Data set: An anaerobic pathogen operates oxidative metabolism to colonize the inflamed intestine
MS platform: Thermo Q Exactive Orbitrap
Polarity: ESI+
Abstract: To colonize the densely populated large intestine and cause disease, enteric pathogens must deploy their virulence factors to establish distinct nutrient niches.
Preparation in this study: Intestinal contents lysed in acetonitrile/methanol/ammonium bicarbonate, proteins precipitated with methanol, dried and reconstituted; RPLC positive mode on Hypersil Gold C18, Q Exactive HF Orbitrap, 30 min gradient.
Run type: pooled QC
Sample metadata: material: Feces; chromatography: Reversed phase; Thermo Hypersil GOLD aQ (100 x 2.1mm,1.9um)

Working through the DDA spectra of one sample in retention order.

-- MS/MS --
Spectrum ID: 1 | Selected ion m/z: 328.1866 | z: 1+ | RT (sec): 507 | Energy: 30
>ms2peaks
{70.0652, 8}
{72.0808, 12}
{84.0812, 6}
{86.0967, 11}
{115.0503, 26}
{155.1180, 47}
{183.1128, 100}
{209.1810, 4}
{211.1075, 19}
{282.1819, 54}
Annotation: Best ion formula, uncertain: C15H26N3O5+. Confidence 0.77.
Peak formulas, by exact mass: 70.0652 C4H8N+; 72.0808 C4H10N+; 84.0812 C5H10N+; 86.0967 C5H12N+; 115.0503 C4H7N2O2+; 155.1180 C8H15N2O+; 183.1128 C9H15N2O2+; 211.1075 C10H15N2O3+; 282.1819 C14H24N3O3+

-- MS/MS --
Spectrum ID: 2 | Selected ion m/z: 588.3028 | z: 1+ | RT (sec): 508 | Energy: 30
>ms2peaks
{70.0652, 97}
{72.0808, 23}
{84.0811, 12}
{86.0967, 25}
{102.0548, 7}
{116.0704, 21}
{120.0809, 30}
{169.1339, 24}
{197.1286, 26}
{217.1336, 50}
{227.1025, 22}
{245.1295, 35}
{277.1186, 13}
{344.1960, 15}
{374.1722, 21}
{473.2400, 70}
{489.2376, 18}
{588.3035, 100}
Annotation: Likely formula C29H41N5O8 ([M+H]+, ion C29H42N5O8+). Confidence 0.99.
Peak formulas, by exact mass: 70.0652 C4H8N+; 72.0808 C4H10N+; 84.0811 C5H10N+; 86.0967 C5H12N+; 102.0548 C4H8NO2+; 116.0704 C5H10NO2+; 120.0809 C8H10N+; 169.1339 C9H17N2O+; 197.1286 C10H17N2O2+; 217.1336 C13H17N2O+; 227.1025 C10H15N2O4+; 245.1295 C14H17N2O2+; 277.1186 C14H17N2O4+; 374.1722 C19H24N3O5+; 473.2400 C24H33N4O6+; 588.3035 C29H42N5O8+ precursor
Candidates for C29H41N5O8 [M+H]+, with the chance of each: CC(C)C(N)C(=O)N1CCCC1C(=O)NC(Cc1ccccc1)C(=O)NC(CCC(=O)O)C(=O)N1CCCC1C(=O)O (in silico) 21%; none of these 79%

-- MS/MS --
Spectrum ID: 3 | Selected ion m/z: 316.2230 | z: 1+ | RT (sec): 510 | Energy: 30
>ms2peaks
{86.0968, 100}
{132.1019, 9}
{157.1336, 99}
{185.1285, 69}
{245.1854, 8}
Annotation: Likely formula C15H29N3O4 ([M+H]+, ion C15H30N3O4+). Confidence 0.99.
Peak formulas, by exact mass: 86.0968 C5H12N+; 132.1019 C6H14NO2+; 157.1336 C8H17N2O+; 185.1285 C9H17N2O2+; 245.1854 C12H25N2O3+
Candidates for C15H29N3O4 [M+H]+, with the chance of each: Ala-Ile-Ile, CCC(C)C(NC(=O)C(NC(=O)C(C)N)C(C)CC)C(=O)O 8%; Ala-Ile-Leu, CCC(C)C(NC(=O)C(C)N)C(=O)NC(CC(C)C)C(=O)O 6%; Ala-Leu-Ile, CCC(C)C(NC(=O)C(CC(C)C)NC(=O)C(C)N)C(=O)O 5%; Ala-Leu-Leu, CC(C)CC(NC(=O)C(CC(C)C)NC(=O)C(C)N)C(=O)O 3%; none of these 78%

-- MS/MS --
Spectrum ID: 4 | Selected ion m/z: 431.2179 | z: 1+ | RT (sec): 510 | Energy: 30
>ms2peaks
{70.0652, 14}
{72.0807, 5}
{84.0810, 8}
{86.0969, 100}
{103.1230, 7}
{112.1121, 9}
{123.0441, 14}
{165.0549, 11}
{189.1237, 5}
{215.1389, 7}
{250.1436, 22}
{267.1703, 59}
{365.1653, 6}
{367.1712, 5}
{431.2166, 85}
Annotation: Likely formula C23H30N2O6 ([M+H]+, ion C23H31N2O6+). Class: Phenols. Confidence 0.94.
Peak formulas, by exact mass: 70.0652 C4H8N+; 72.0807 C4H10N+; 84.0810 C5H10N+; 86.0969 C5H12N+; 103.1230 C5H15N2+; 112.1121 C7H14N+; 123.0441 C7H7O2+; 165.0549 C9H9O3+; 189.1237 C8H17N2O3+; 215.1389 C10H19N2O3+; 250.1436 C14H20NO3+; 267.1703 C14H23N2O3+; 431.2166 C23H31N2O6+ precursor
Candidates for C23H30N2O6 [M+H]+, with the chance of each: O=C(CCc1ccc(O)c(O)c1)NCCCCCNC(=O)CCc1ccc(O)c(O)c1 (in silico) 20%; none of these 80%

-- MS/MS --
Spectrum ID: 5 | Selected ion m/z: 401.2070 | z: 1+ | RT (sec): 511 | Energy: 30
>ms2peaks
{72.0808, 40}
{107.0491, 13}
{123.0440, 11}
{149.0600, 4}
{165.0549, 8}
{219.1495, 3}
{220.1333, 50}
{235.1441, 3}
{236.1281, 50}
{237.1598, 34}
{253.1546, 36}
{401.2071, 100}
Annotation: Ion formula C22H29N2O5+; adduct and structure open. Class: Phenols. Confidence 0.99.
Peak formulas, by exact mass: 72.0808 C4H10N+; 107.0491 C7H7O+; 123.0440 C7H7O2+; 149.0600 C9H9O2+; 165.0549 C9H9O3+; 219.1495 C13H19N2O+; 220.1333 C13H18NO2+; 235.1441 C13H19N2O2+; 236.1281 C13H18NO3+; 237.1598 C13H21N2O2+; 253.1546 C13H21N2O3+; 401.2071 C22H29N2O5+ precursor

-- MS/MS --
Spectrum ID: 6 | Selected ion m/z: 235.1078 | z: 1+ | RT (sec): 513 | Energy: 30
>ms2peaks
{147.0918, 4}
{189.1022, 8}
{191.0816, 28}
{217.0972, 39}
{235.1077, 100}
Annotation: Ion formula C12H15N2O3+; adduct and structure open. Confidence 1.00.
Peak formulas, by exact mass: 147.0918 C9H11N2+; 189.1022 C11H13N2O+; 191.0816 C10H11N2O2+; 217.0972 C12H13N2O2+; 235.1077 C12H15N2O3+ precursor

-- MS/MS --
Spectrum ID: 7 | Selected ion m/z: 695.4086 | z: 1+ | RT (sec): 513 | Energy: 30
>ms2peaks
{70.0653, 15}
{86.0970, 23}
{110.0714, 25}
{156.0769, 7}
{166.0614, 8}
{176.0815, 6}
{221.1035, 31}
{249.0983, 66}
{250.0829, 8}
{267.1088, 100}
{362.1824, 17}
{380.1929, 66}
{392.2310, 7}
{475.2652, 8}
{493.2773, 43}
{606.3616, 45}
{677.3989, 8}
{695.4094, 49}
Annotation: Likely formula C32H54N8O9 ([M+H]+, ion C32H55N8O9+). Confidence 0.99.
Peak formulas, by exact mass: 70.0653 C4H8N+; 86.0970 C5H12N+; 110.0714 C5H8N3+; 156.0769 C6H10N3O2+; 166.0614 C7H8N3O2+; 176.0815 C9H10N3O+; 221.1035 C10H13N4O2+; 249.0983 C11H13N4O3+; 267.1088 C11H15N4O4+; 493.2773 C23H37N6O6+; 606.3616 C29H48N7O7+; 677.3989 C32H53N8O8+; 695.4094 C32H55N8O9+ precursor

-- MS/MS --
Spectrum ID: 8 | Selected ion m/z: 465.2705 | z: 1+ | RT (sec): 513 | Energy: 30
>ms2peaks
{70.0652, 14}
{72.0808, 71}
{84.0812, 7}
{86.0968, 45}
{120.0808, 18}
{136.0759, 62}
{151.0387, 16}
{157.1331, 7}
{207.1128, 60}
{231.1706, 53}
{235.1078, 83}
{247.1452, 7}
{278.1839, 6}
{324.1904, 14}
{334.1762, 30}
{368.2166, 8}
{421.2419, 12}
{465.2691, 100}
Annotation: Likely formula C23H36N4O6 ([M+H]+, ion C23H37N4O6+). Confidence 0.96.
Peak formulas, by exact mass: 70.0652 C4H8N+; 72.0808 C4H10N+; 84.0812 C5H10N+; 86.0968 C5H12N+; 120.0808 C8H10N+; 136.0759 C8H10NO+; 151.0387 C8H7O3+; 157.1331 C8H17N2O+; 207.1128 C11H15N2O2+; 231.1706 C11H23N2O3+; 235.1078 C12H15N2O3+; 247.1452 C14H19N2O2+; 334.1762 C17H24N3O4+; 465.2691 C23H37N4O6+ precursor

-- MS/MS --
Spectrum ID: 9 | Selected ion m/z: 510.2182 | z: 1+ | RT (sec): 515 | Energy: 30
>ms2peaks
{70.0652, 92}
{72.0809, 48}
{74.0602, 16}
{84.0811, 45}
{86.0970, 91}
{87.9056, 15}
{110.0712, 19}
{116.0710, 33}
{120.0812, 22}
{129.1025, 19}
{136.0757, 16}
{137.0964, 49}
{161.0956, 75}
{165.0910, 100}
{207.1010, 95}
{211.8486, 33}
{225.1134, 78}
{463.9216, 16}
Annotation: Ion formula C21H36NO13+; adduct and structure open. Confidence 0.97.
Peak formulas, by exact mass: 137.0964 C9H13O+; 161.0956 C11H13O+; 165.0910 C10H13O2+; 207.1010 C12H15O3+

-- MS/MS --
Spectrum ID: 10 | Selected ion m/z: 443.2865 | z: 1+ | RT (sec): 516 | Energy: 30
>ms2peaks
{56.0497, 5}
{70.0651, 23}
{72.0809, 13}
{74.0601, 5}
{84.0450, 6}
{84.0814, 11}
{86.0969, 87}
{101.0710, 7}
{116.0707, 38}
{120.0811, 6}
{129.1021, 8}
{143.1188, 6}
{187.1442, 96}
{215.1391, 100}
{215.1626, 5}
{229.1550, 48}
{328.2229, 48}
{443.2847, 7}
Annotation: Likely formula C21H38N4O6 ([M+H]+, ion C21H39N4O6+). Confidence 0.99.
Peak formulas, by exact mass: 56.0497 C3H6N+; 70.0651 C4H8N+; 72.0809 C4H10N+; 74.0601 C3H8NO+; 84.0450 C4H6NO+; 84.0814 C5H10N+; 86.0969 C5H12N+; 101.0710 C4H9N2O+; 116.0707 C5H10NO2+; 120.0811 C8H10N+; 129.1021 C6H13N2O+; 143.1188 C7H15N2O+; 187.1442 C9H19N2O2+; 215.1391 C10H19N2O3+; 229.1550 C11H21N2O3+; 328.2229 C16H30N3O4+; 443.2847 C21H39N4O6+ precursor
Candidates for C21H38N4O6 [M+H]+, with the chance of each: CCC(C)C(NC(=O)C(N)C(C)O)C(=O)NC(C(=O)N1CCCC1C(=O)O)C(C)CC (in silico) 7%; CCC(C)C(NC(=O)C(N)C(C)O)C(=O)NC(CC(C)C)C(=O)N1CCCC1C(=O)O (in silico) 4%; none of these 89%

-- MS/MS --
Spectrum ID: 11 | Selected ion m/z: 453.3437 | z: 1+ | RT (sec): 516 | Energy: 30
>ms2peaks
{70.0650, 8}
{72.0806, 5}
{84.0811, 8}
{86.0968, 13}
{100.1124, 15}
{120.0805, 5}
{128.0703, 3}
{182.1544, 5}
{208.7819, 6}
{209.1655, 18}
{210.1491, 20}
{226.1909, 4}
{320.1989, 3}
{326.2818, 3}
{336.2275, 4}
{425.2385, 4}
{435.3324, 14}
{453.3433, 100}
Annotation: Best ion formula, uncertain: C24H45N4O4+. Confidence 0.80.
Peak formulas, by exact mass: 70.0650 C4H8N+; 72.0806 C4H10N+; 84.0811 C5H10N+; 86.0968 C5H12N+; 100.1124 C6H14N+; 120.0805 C8H10N+; 128.0703 C6H10NO2+; 182.1544 C11H20NO+; 209.1655 C12H21N2O+; 210.1491 C12H20NO2+; 226.1909 C12H24N3O+; 320.1989 C19H28O4+•; 336.2275 C18H30N3O3+; 435.3324 C24H43N4O3+; 453.3433 C24H45N4O4+ precursor

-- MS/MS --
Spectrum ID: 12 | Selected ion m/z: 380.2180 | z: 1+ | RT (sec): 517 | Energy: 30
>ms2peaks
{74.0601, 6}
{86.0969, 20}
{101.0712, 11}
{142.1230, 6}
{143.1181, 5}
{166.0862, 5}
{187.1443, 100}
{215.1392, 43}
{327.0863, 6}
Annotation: Likely formula C19H29N3O5 ([M+H]+, ion C19H30N3O5+). Confidence 0.99.
Peak formulas, by exact mass: 74.0601 C3H8NO+; 86.0969 C5H12N+; 101.0712 C4H9N2O+; 142.1230 C8H16NO+; 143.1181 C7H15N2O+; 166.0862 C9H12NO2+; 187.1443 C9H19N2O2+; 215.1392 C10H19N2O3+
Candidates for C19H29N3O5 [M+H]+, with the chance of each: Thr-Ile-Phe, CCC(C)C(NC(=O)C(N)C(C)O)C(=O)NC(Cc1ccccc1)C(=O)O 44%; Thr-Leu-Phe, CC(C)CC(NC(=O)C(N)C(C)O)C(=O)NC(Cc1ccccc1)C(=O)O 7%; none of these 49%

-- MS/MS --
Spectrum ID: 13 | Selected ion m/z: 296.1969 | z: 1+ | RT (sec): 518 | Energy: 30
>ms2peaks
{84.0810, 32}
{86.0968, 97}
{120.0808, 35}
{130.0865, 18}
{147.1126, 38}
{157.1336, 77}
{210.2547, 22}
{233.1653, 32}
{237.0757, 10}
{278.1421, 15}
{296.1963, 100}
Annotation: Ion formula C15H26N3O3+; adduct and structure open. Confidence 0.90.
Peak formulas, by exact mass: 84.0810 C5H10N+; 86.0968 C5H12N+; 120.0808 C8H10N+; 130.0865 C6H12NO2+; 147.1126 C6H15N2O2+; 157.1336 C8H17N2O+; 233.1653 C14H21N2O+; 296.1963 C15H26N3O3+ precursor
Candidates for C15H22N2O3 [M+NH4]+, with the chance of each: H-Leu-Phe-OH, CC(C)CC(N)C(=O)NC(Cc1ccccc1)C(=O)O 20%; none of these 80%

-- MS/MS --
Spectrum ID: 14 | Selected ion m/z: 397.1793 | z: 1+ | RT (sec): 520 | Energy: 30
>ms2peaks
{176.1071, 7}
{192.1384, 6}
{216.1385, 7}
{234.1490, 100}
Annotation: Likely formula C19H28N2O5S ([M+H]+, ion C19H29N2O5S+). Confidence 0.70.
Peak formulas, by exact mass: 176.1071 C11H14NO+; 192.1384 C12H18NO+; 216.1385 C14H18NO+; 234.1490 C14H20NO2+

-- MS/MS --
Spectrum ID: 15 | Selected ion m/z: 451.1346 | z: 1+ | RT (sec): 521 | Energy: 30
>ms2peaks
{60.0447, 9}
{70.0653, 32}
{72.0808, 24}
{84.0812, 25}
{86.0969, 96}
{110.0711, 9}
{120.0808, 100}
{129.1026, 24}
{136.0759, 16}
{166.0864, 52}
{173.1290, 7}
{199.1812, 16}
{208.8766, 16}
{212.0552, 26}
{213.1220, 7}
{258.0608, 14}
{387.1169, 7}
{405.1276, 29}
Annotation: Level 4: C20H22N2O10 | [M+H]+.
Peak formulas, by exact mass: 60.0447 C2H6NO+; 70.0653 C4H8N+; 72.0808 C4H10N+; 84.0812 C5H10N+; 86.0969 C5H12N+; 120.0808 C8H10N+; 129.1026 C6H13N2O+; 136.0759 C8H10NO+; 166.0864 C9H12NO2+; 173.1290 C8H17N2O2+; 212.0552 C9H10NO5+; 258.0608 C10H12NO7+

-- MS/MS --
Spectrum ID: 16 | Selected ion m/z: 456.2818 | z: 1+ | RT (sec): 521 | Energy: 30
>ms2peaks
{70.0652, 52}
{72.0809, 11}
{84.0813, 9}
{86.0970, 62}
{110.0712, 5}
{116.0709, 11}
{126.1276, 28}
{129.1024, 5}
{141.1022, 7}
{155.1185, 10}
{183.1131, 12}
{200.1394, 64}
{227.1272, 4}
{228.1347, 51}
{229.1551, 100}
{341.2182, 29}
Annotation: Likely formula C21H37N5O6 ([M+H]+, ion C21H38N5O6+). Confidence 0.96.
Peak formulas, by exact mass: 70.0652 C4H8N+; 72.0809 C4H10N+; 84.0813 C5H10N+; 86.0970 C5H12N+; 110.0712 C5H8N3+; 116.0709 C5H10NO2+; 126.1276 C8H16N+; 129.1024 C6H13N2O+; 141.1022 C7H13N2O+; 155.1185 C8H15N2O+; 183.1131 C9H15N2O2+; 200.1394 C9H18N3O2+; 227.1272 C12H19O4+; 228.1347 C10H18N3O3+; 229.1551 C11H21N2O3+; 341.2182 C16H29N4O4+

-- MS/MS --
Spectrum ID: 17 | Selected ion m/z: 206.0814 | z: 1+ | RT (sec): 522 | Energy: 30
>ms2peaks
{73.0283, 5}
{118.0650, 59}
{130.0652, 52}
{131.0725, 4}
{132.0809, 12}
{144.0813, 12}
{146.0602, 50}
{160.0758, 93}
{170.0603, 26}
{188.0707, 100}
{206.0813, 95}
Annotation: Indolelactic acid, C11H11NO3, [M+H]+, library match (level 2). SMILES O=C(O)C(O)Cc1c[nH]c2ccccc12 A positional isomer or stereoisomer could give the same spectrum.
Peak formulas, by exact mass: 118.0650 C8H8N+ (piece *c1c[nH]c2ccccc12); 130.0652 C9H8N+ indolylmethyl (quinolinium); 132.0809 C9H10N+ (piece *Cc1c[nH]c2ccccc12); 144.0813 C10H10N+; 146.0602 C9H8NO+; 160.0758 C10H10NO+; 170.0603 C11H8NO+; 188.0707 C11H10NO2+; 206.0813 C11H12NO3+ precursor

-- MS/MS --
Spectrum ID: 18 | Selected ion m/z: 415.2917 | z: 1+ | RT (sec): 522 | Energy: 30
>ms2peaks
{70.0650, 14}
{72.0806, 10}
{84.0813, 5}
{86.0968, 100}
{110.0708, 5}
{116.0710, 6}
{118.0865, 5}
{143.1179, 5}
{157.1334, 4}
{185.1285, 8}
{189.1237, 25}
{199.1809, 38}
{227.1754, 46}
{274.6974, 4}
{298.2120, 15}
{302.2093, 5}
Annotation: Likely formula C20H38N4O5 ([M+H]+, ion C20H39N4O5+). Confidence 0.96.
Peak formulas, by exact mass: 70.0650 C4H8N+; 72.0806 C4H10N+; 84.0813 C5H10N+; 86.0968 C5H12N+; 110.0708 C5H8N3+; 116.0710 C5H10NO2+; 118.0865 C5H12NO2+; 143.1179 C7H15N2O+; 157.1334 C8H17N2O+; 185.1285 C9H17N2O2+; 189.1237 C8H17N2O3+; 199.1809 C11H23N2O+; 227.1754 C12H23N2O2+; 298.2120 C15H28N3O3+

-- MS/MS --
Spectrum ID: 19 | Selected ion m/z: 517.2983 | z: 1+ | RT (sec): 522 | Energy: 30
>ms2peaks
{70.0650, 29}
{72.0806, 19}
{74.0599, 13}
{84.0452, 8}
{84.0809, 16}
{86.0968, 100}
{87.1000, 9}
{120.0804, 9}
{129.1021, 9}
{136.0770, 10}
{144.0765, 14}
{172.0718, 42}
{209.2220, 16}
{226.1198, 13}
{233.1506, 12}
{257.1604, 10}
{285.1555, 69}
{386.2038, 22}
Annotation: Likely formula C22H40N6O8 ([M+H]+, ion C22H41N6O8+). Confidence 0.98.
Peak formulas, by exact mass: 70.0650 C4H8N+; 72.0806 C4H10N+; 74.0599 C3H8NO+; 84.0452 C4H6NO+; 84.0809 C5H10N+; 86.0968 C5H12N+; 120.0804 C8H10N+; 129.1021 C6H13N2O+; 144.0765 C5H10N3O2+; 172.0718 C6H10N3O3+; 257.1604 C11H21N4O3+; 386.2038 C16H28N5O6+

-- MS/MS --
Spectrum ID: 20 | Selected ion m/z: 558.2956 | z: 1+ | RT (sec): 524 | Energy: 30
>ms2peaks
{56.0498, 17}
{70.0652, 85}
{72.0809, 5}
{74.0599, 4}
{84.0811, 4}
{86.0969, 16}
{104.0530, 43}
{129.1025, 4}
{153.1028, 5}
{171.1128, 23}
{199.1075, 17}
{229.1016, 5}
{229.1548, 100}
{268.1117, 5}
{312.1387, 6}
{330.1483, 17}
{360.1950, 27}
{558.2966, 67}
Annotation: Likely formula C25H43N5O7S ([M+H]+, ion C25H44N5O7S+). Confidence 0.98.
Peak formulas, by exact mass: 56.0498 C3H6N+; 70.0652 C4H8N+; 72.0809 C4H10N+; 74.0599 C3H8NO+; 84.0811 C5H10N+; 86.0969 C5H12N+; 104.0530 C4H10NS+; 129.1025 C6H13N2O+; 153.1028 C8H13N2O+; 171.1128 C8H15N2O2+; 199.1075 C9H15N2O3+; 229.1548 C11H21N2O3+; 312.1387 C14H22N3O3S+; 330.1483 C14H24N3O4S+; 558.2966 C25H44N5O7S+ precursor
Candidates for C25H43N5O7S [M+H]+, with the chance of each: CCC(C)C(NC(=O)C1CCCN1C(=O)C(CCSC)NC(=O)C1CCCN1C(=O)C(N)C(C)O)C(=O)O (in silico) 18%; none of these 82%

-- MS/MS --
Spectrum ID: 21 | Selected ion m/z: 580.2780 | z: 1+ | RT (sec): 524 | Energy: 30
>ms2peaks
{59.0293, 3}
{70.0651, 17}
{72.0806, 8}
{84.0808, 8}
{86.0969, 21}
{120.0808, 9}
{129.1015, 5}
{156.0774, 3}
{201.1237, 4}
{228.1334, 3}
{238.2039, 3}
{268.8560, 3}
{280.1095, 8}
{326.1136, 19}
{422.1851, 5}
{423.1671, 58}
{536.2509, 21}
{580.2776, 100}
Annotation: Likely formula C25H43N5O7S ([M+Na]+, ion C25H43N5NaO7S+). Class: Polypeptides. Another ion of the same compound would help confirm this. Confidence 0.92.
Peak formulas, by exact mass: 70.0651 C4H8N+; 72.0806 C4H10N+; 84.0808 C5H10N+; 86.0969 C5H12N+; 120.0808 C8H10N+; 129.1015 C6H13N2O+; 156.0774 C6H10N3O2+; 201.1237 C9H17N2O3+; 326.1136 C9H20N5O6S+; 423.1671 C17H28N4NaO5S+; 536.2509 C23H39N5NaO6S+; 580.2776 C25H43N5NaO7S+ precursor

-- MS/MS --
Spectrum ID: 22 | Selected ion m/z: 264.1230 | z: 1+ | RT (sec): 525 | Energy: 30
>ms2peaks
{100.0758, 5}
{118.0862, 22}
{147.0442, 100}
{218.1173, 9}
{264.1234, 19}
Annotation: Likely formula C14H17NO4 ([M+H]+, ion C14H18NO4+). Confidence 0.73.
Peak formulas, by exact mass: 100.0758 C5H10NO+; 118.0862 C5H12NO2+; 147.0442 C9H7O2+; 218.1173 C13H16NO2+; 264.1234 C14H18NO4+ precursor
Candidates for C14H17NO4 [M+H]+, with the chance of each: CN(CCCC(=O)O)C(=O)C=Cc1ccc(O)cc1 24%; none of these 76%

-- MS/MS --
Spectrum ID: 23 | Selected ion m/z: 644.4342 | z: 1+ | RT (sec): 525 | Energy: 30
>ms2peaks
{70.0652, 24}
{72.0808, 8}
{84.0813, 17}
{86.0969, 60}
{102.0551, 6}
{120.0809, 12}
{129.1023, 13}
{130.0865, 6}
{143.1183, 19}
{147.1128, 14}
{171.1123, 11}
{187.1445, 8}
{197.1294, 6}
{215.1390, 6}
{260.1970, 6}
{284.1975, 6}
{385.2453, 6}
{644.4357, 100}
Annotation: Likely formula C30H57N7O8 ([M+H]+, ion C30H58N7O8+). Confidence 0.96.
Peak formulas, by exact mass: 70.0652 C4H8N+; 72.0808 C4H10N+; 84.0813 C5H10N+; 86.0969 C5H12N+; 102.0551 C4H8NO2+; 120.0809 C8H10N+; 129.1023 C6H13N2O+; 130.0865 C6H12NO2+; 143.1183 C7H15N2O+; 147.1128 C6H15N2O2+; 171.1123 C8H15N2O2+; 187.1445 C9H19N2O2+; 197.1294 C10H17N2O2+; 215.1390 C10H19N2O3+; 260.1970 C12H26N3O3+; 284.1975 C14H26N3O3+; 385.2453 C18H33N4O5+; 644.4357 C30H58N7O8+ precursor

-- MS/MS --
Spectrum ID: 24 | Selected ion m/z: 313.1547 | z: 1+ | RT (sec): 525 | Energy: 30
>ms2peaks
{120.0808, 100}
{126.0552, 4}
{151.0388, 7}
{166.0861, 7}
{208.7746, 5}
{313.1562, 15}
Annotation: [M+H]+ of C18H20N2O3: Phe-Phe, NC(Cc1ccccc1)C(=O)NC(Cc1ccccc1)C(=O)O, or an isomer much like it. Confidence 0.93.
Peak formulas, by exact mass: 120.0808 C8H10N+; 126.0552 C6H8NO2+; 151.0388 C8H7O3+; 166.0861 C9H12NO2+; 313.1562 C18H21N2O3+ precursor
Candidates for C18H20N2O3 [M+H]+, with the chance of each: Phe-Phe, NC(Cc1ccccc1)C(=O)NC(Cc1ccccc1)C(=O)O 93%; none of these 7%

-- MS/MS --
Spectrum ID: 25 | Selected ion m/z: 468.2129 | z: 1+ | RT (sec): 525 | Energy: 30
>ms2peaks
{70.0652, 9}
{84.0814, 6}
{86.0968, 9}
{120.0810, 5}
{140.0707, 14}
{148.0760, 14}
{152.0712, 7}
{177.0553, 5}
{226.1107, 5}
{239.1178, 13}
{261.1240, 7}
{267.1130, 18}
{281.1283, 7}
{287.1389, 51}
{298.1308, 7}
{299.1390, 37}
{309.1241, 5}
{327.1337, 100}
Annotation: Formula C25H29N3O6 ([M+H]+), rings plus double bonds: 13. No structure assigned.
Peak formulas, by exact mass: 70.0652 C4H8N+; 84.0814 C5H10N+; 86.0968 C5H12N+; 120.0810 C8H10N+; 140.0707 C7H10NO2+; 148.0760 C9H10NO+; 152.0712 C8H10NO2+; 177.0553 C10H9O3+; 239.1178 C15H15N2O+; 261.1240 C14H17N2O3+; 267.1130 C16H15N2O2+; 281.1283 C17H17N2O2+; 287.1389 C16H19N2O3+; 299.1390 C17H19N2O3+; 309.1241 C18H17N2O3+; 327.1337 C18H19N2O4+

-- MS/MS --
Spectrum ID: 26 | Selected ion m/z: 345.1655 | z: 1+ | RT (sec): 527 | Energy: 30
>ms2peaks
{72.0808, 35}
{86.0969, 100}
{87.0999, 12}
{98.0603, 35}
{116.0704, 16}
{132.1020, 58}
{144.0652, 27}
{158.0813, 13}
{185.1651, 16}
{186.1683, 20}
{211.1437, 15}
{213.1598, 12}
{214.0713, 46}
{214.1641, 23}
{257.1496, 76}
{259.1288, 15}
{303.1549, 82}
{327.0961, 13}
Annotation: Likely formula C15H24N2O7 ([M+H]+, ion C15H25N2O7+). Class: Carboxylic acids and derivatives. Confidence 0.94.
Peak formulas, by exact mass: 72.0808 C4H10N+; 86.0969 C5H12N+; 98.0603 C5H8NO+; 116.0704 C5H10NO2+; 132.1020 C6H14NO2+; 144.0652 C6H10NO3+; 158.0813 C7H12NO3+; 185.1651 C10H21N2O+; 211.1437 C11H19N2O2+; 213.1598 C11H21N2O2+; 214.0713 C9H12NO5+; 257.1496 C12H21N2O4+; 259.1288 C11H19N2O5+; 303.1549 C13H23N2O6+

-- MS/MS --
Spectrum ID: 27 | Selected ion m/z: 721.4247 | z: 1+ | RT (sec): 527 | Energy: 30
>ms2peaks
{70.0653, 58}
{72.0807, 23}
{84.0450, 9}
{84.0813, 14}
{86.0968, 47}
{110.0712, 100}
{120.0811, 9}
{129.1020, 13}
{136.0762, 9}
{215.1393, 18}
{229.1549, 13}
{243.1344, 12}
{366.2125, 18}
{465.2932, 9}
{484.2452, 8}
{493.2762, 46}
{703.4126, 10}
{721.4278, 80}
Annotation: Likely formula C34H56N8O9 ([M+H]+, ion C34H57N8O9+). Confidence 0.90.
Peak formulas, by exact mass: 70.0653 C4H8N+; 72.0807 C4H10N+; 84.0450 C4H6NO+; 84.0813 C5H10N+; 86.0968 C5H12N+; 110.0712 C5H8N3+; 120.0811 C8H10N+; 129.1020 C6H13N2O+; 136.0762 C8H10NO+; 215.1393 C10H19N2O3+; 229.1549 C11H21N2O3+; 243.1344 C11H19N2O4+; 366.2125 C16H32NO8+; 484.2452 C26H34N3O6+; 493.2762 C23H37N6O6+; 703.4126 C34H55N8O8+; 721.4278 C34H57N8O9+ precursor

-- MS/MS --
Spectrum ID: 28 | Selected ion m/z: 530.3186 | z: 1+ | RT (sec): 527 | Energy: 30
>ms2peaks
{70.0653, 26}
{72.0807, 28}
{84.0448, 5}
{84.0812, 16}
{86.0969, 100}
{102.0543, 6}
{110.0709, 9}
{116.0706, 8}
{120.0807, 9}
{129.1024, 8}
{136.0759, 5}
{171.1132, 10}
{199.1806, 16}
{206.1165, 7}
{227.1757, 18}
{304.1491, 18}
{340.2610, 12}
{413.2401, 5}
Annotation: Likely formula C24H43N5O8 ([M+H]+, ion C24H44N5O8+). Confidence 0.98.
Peak formulas, by exact mass: 70.0653 C4H8N+; 72.0807 C4H10N+; 84.0448 C4H6NO+; 84.0812 C5H10N+; 86.0969 C5H12N+; 102.0543 C4H8NO2+; 110.0709 C5H8N3+; 116.0706 C5H10NO2+; 120.0807 C8H10N+; 129.1024 C6H13N2O+; 136.0759 C8H10NO+; 171.1132 C8H15N2O2+; 199.1806 C11H23N2O+; 227.1757 C12H23N2O2+; 413.2401 C19H33N4O6+

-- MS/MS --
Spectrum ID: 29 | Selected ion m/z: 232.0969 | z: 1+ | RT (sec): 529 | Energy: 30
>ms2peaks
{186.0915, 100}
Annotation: Ion formula C13H14NO3+; adduct and structure open. Confidence 0.99.
Peak formulas, by exact mass: 186.0915 C12H12NO+
Candidates for C13H13NO3 [M+H]+, with the chance of each: 2-(furan-2-ylamino)-3-phenylpropanoic acid, O=C(O)C(Cc1ccccc1)Nc1ccco1 8%; O=C(O)C(Cc1ccccc1)N1CC=CC1=O (in silico) 4%; none of these 88%
